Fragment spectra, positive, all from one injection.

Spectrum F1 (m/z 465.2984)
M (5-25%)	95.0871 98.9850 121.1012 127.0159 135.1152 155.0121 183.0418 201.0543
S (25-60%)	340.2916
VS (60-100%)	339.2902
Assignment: C23H46O7P+; most likely C23H45O7P as [M+H]+. No structure assigned. Class: Glycerophospholipids. Estimated probability 0.98. Retention time: 8.0 min.
Candidates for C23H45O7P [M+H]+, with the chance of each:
  0.48 CCCCCCCCC=CCCCCCCCC(=O)OCC(O)COP(=O)(O)OCC
  0.19 CCCCCCCCC=CCCCCCCCC(=O)OCC(O)COP(=O)(OC)OC
  0.33 not listed
Annotated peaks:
  98.9850 = H4O4P+
  121.1012 = C9H13+
  127.0159 = C2H8O4P+
  183.0418 = C5H12O5P+
  339.2902 = C21H39O3+

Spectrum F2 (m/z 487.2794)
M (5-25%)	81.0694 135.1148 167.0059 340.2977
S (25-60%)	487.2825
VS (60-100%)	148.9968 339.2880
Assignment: C23H45NaO7P+; most likely C23H45O7P as [M+Na]+. No structure assigned. Class: Glycerophospholipids. Estimated probability 0.95. Retention time: 8.0 min.
Candidates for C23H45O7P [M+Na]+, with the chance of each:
  0.45 CCCCCCCCC=CCCCCCCCC(=O)OCC(O)COP(=O)(O)OCC
  0.25 CCCCCCCCC=CCCCCCCCC(=O)OCC(O)COP(=O)(OC)OC
  0.30 not listed
Annotated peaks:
  81.0694 = C6H9+
  148.9968 = C2H7NaO4P+
  339.2880 = C19H40NaO3+
  487.2825 = C23H45NaO7P+ precursor

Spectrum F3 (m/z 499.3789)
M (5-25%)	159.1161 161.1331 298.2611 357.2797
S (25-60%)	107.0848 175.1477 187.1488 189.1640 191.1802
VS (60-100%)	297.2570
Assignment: The ion is C32H51O4+. Estimated probability 0.97. Retention time: 8.5 min.
Annotated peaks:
  107.0848 = C8H11+
  159.1161 = C12H15+
  161.1331 = C12H17+
  175.1477 = C13H19+
  187.1488 = C14H19+
  189.1640 = C14H21+
  191.1802 = C14H23+
  297.2570 = C22H33+
  357.2797 = C24H37O2+

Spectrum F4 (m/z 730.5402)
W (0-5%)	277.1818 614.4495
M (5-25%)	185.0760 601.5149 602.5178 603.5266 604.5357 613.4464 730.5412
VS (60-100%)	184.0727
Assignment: Level 3: PC 32:2 | C40H76NO8P | [M+H]+. Retention time: 8.7 min.
Annotated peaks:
  184.0727 = C5H15NO4P+
  730.5412 = C40H77NO8P+ precursor

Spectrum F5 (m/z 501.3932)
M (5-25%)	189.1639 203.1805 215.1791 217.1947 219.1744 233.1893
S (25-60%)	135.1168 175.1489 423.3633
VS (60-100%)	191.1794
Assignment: The ion is C32H53O4+. Class: Prenol lipids. Estimated probability 1.00. Retention time: 9.0 min.
Annotated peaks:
  135.1168 = C10H15+
  175.1489 = C13H19+
  189.1639 = C14H21+
  191.1794 = C14H23+
  215.1791 = C16H23+
  217.1947 = C16H25+
  219.1744 = C15H23O+
  233.1893 = C16H25O+
  423.3633 = C30H47O+ loss of C2H6O3

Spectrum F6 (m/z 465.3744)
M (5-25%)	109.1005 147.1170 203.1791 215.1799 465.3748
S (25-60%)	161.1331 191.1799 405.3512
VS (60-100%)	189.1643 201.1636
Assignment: The ion is C32H49O2+. Class: Prenol lipids. Estimated probability 0.98. Retention time: 9.2 min.
Annotated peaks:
  109.1005 = C8H13+
  147.1170 = C11H15+
  161.1331 = C12H17+
  189.1643 = C14H21+
  191.1799 = C14H23+
  201.1636 = C15H21+
  203.1791 = C15H23+
  215.1799 = C16H23+
  405.3512 = C30H45+ loss of C2H4O2
  465.3748 = C32H49O2+ precursor

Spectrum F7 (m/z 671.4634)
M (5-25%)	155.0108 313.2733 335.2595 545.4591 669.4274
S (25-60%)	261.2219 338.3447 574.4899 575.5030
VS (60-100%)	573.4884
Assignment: C37H68O8P+; most likely C37H67O8P as [M+H]+. No structure assigned. Class: Glycerophospholipids. Estimated probability 0.93. Retention time: 9.8 min.
Annotated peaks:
  155.0108 = C3H8O5P+
  261.2219 = C18H29O+
  313.2733 = C19H37O3+
  335.2595 = C21H35O3+
  573.4884 = C37H65O4+ loss of H3PO4
  575.5030 = C37H67O4+ loss of HO4P

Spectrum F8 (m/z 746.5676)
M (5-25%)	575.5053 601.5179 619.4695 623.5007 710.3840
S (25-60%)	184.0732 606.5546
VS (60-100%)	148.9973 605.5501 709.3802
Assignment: The ion is C41H81NO8P+. Class: Glycerophospholipids. Estimated probability 0.93. Retention time: 10.0 min.
Annotated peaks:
  184.0732 = C5H15NO4P+
  575.5053 = C37H67O4+
  601.5179 = C39H69O4+
  605.5501 = C39H73O4+
  619.4695 = C34H68O7P+
  623.5007 = C34H72O7P+

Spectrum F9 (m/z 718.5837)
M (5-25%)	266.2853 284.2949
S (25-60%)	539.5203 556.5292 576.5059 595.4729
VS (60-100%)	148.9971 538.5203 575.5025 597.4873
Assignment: C40H80NO9+; most likely C40H79NO9 as [M+H]+. No structure assigned. Estimated probability 0.95. Retention time: 10.5 min.
Annotated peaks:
  266.2853 = C18H36N+
  284.2949 = C18H38NO+
  538.5203 = C34H68NO3+
  539.5203 = C38H67O+
  556.5292 = C34H70NO4+
  575.5025 = C37H67O4+

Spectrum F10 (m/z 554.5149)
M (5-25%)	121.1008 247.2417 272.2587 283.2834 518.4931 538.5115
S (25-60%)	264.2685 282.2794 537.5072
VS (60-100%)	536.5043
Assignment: C34H68NO4+; most likely C34H67NO4 as [M+H]+. No structure assigned. Class: Sphingolipids. Estimated probability 0.99. Retention time: 10.8 min.
Annotated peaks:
  121.1008 = C9H13+
  247.2417 = C18H31+
  264.2685 = C18H34N+
  272.2587 = C16H34NO2+
  282.2794 = C18H36NO+
  518.4931 = C34H64NO2+ loss of 2 H2O
  536.5043 = C34H66NO3+ loss of H2O

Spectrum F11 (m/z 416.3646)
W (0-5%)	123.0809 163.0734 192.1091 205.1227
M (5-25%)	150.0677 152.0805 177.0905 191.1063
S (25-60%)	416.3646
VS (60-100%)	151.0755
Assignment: No annotation. Retention time: 10.9 min.

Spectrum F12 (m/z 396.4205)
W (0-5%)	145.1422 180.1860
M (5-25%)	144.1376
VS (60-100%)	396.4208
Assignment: The ion is C26H54NO+. Estimated probability 0.92. Retention time: 10.9 min.
Candidates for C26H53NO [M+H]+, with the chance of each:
  0.30 N-octadecyloctanamide, CCCCCCCCCCCCCCCCCCNC(=O)CCCCCCC
  0.10 2,3-dimethyl-N-octadecylhexanamide, CCCCCCCCCCCCCCCCCCNC(=O)C(C)C(C)CCC
  0.60 not listed
Annotated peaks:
  144.1376 = C8H18NO+
  396.4208 = C26H54NO+ precursor

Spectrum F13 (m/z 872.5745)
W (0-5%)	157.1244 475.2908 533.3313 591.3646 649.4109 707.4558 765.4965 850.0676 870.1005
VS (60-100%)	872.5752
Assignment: No confident match or formula. Retention time: 11.0 min.

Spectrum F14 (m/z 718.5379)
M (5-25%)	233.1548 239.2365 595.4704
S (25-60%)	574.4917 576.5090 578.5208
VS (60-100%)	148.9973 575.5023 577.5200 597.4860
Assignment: Lipid: PE 34:1 (C39H76NO8P, [M+H]+). Retention time: 11.0 min.
Annotated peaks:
  239.2365 = C16H31O+
  575.5023 = C37H67O4+
  576.5090 = C37H68O4+•
  577.5200 = C37H69O4+
  595.4704 = C32H68O7P+
  597.4860 = C32H70O7P+

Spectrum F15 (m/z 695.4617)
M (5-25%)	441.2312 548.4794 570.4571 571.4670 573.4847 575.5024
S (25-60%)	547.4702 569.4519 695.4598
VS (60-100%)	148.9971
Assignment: [M+Na]+ of C37H69O8P: CCCCCCC=CCCCCCCCC(=O)OCC(COP(=O)(O)OCC)OC(=O)CCCCCCCC=CCCCCCC, or an isomer much like it. Class: Glycerophospholipids. Estimated probability 0.93. Retention time: 11.2 min.
Candidates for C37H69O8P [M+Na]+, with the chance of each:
  0.25 CCCCCCC=CCCCCCCCC(=O)OCC(COP(=O)(O)OCC)OC(=O)CCCCCCCC=CCCCCCC
  0.08 CCCCC=CCCCCCCCC(=O)OCC(COP(=O)(O)OCC)OC(=O)CCCCCCCC=CCCCCCCCC
  0.07 CCCCCC=CCCCCCCCC(=O)OCC(COP(=O)(O)OCC)OC(=O)CCCCCCCC=CCCCCCCC
  0.05 CCCCCCC=CCC=CCCCCCCCC(=O)OC(COC(=O)CCCCCCCCCCCC)COP(=O)(O)OCC
  0.55 not listed
Annotated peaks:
  148.9971 = C2H7NaO4P+
  573.4847 = C35H66NaO4+
  575.5024 = C35H68NaO4+
  695.4598 = C37H69NaO8P+ precursor

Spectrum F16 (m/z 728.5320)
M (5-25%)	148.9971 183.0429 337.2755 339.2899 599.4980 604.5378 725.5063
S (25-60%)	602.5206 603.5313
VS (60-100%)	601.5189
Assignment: Unassigned. Retention time: 11.3 min.

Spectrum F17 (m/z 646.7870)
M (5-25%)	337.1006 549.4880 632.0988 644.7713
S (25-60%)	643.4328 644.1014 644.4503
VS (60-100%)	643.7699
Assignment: Unknown. Retention time: 11.6 min.

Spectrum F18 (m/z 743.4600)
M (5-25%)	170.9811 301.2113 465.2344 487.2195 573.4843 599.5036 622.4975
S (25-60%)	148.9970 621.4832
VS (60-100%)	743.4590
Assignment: Unknown. Retention time: 12.5 min.

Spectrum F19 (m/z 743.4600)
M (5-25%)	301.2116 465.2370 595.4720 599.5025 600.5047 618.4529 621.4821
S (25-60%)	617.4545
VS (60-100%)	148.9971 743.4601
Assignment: C41H69NaO8P+; most likely C41H69O8P as [M+Na]+. No structure assigned. Class: Glycerophospholipids. Estimated probability 0.94. Retention time: 13.1 min.
Candidates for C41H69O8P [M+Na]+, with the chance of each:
  0.52 CCC=CCC=CCC=CCCCCCCCC(=O)OCC(COP(=O)(O)OCC)OC(=O)CCCCCCCC=CCC=CCC=CCC
  0.11 CCC=CCC=CCC=CCCCCCCCCCC(=O)OC(COC(=O)CCCCCC=CCC=CCC=CCC)COP(=O)(O)OCC
  0.37 not listed
Annotated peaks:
  148.9971 = C2H7NaO4P+
  465.2370 = C23H39NaO6P+
  743.4601 = C41H69NaO8P+ precursor

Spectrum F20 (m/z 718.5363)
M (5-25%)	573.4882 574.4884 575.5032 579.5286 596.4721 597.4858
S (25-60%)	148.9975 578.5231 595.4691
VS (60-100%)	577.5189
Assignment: Lipid: PE 34:1 (C39H76NO8P, [M+H]+). Retention time: 13.2 min.
Annotated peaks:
  573.4882 = C37H65O4+
  575.5032 = C37H67O4+
  577.5189 = C37H69O4+
  595.4691 = C32H68O7P+
  597.4858 = C32H70O7P+

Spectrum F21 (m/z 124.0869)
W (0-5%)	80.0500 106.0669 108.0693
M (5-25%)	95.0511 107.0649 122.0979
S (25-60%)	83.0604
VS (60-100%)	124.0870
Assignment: The ion is C6H10N3+. Class: Diazines. Estimated probability 1.00. Retention time: 13.2 min.
Annotated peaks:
  80.0500 = C5H6N+ loss of CH4N2
  83.0604 = C4H7N2+ loss of C2H3N
  124.0870 = C6H10N3+ precursor

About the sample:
Source given for the study: food metagenome
MS platform: maXis
This injection: setting: food; extract: ethanol; material: fig; food type: Fig_raw; method: C18 RP-UHPLC, positive mode, Bruker maXis Impact
Title: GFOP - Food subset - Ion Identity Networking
